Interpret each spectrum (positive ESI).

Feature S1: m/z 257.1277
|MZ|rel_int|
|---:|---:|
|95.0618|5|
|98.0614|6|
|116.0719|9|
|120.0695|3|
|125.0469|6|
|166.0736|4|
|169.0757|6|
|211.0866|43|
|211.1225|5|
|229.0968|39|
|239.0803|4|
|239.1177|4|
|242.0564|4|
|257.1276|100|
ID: The ion is C15H17N2O2+. Eluted at 127 s.
Annotated peaks: 125.0469 = C6H7NO2+• | 169.0757 = C11H9N2+ (C4H8O2 lost) | 211.0866 = C13H11N2O+ (C2H6O lost) | 211.1225 = C14H15N2+ (CH2O2 lost) | 229.0968 = C13H13N2O2+ (C2H4 lost) | 239.1177 = C15H15N2O+ (H2O lost) | 257.1276 = precursor

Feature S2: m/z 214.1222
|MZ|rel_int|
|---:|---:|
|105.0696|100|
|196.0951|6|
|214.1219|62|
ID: The ion is C14H16NO+. Eluted at 122 s.
Annotated peaks: 105.0696 = C8H9+ | 214.1219 = precursor

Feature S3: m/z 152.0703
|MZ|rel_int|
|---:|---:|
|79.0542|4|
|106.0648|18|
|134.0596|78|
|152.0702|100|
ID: C8H10NO2+; most likely C8H9NO2 as [M+H]+. No structure assigned. Eluted at 118 s.
Annotated peaks: 79.0542 = C6H7+ (C2H3NO2 lost) | 106.0648 = C7H8N+ (CH2O2 lost) | 134.0596 = C8H8NO+ (H2O lost) | 152.0702 = precursor

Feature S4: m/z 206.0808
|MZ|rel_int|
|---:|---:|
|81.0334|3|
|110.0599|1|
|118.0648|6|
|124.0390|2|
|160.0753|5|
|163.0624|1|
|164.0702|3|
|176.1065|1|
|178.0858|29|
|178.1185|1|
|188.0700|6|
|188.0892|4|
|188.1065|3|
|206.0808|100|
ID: The ion is C11H12NO3+. Eluted at 122 s.
Annotated peaks: 81.0334 = C5H5O+ | 118.0648 = C8H8N+ (C3H4O3 lost) | 124.0390 = C6H6NO2+ (C5H6O lost) | 160.0753 = C10H10NO+ (CH2O2 lost) | 164.0702 = C9H10NO2+ (C2H2O lost) | 178.0858 = C10H12NO2+ (CO lost) | 188.0700 = C11H10NO2+ (H2O lost) | 206.0808 = precursor

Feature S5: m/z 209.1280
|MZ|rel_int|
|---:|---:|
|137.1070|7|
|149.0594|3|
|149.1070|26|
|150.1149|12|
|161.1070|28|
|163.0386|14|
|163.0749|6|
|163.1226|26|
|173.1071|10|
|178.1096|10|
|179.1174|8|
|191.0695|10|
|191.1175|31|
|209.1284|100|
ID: The ion is C11H17N2O2+. Eluted at 125 s.
Annotated peaks: 137.1070 = C8H13N2+ (C3H4O2 lost) | 149.0594 = C9H9O2+ (C2H8N2 lost) | 149.1070 = C9H13N2+ (C2H4O2 lost) | 150.1149 = C9H14N2+• | 161.1070 = C10H13N2+ (CH4O2 lost) | 163.0749 = C10H11O2+ (CH6N2 lost) | 163.1226 = C10H15N2+ (CH2O2 lost) | 173.1071 = C11H13N2+ (2 H2O lost) | 178.1096 = C10H14N2O+• | 179.1174 = C10H15N2O+ (CH2O lost) | 191.1175 = C11H15N2O+ (H2O lost) | 209.1284 = precursor

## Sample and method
Acquired on: Q Exactive
Sample metadata: run type: standard; material: coffee stain extract; extract: methanol-water (1:1); method: C18 reverse phase, ESI positive, Q Exactive
Title: phase2 1000 teeth
MassIVE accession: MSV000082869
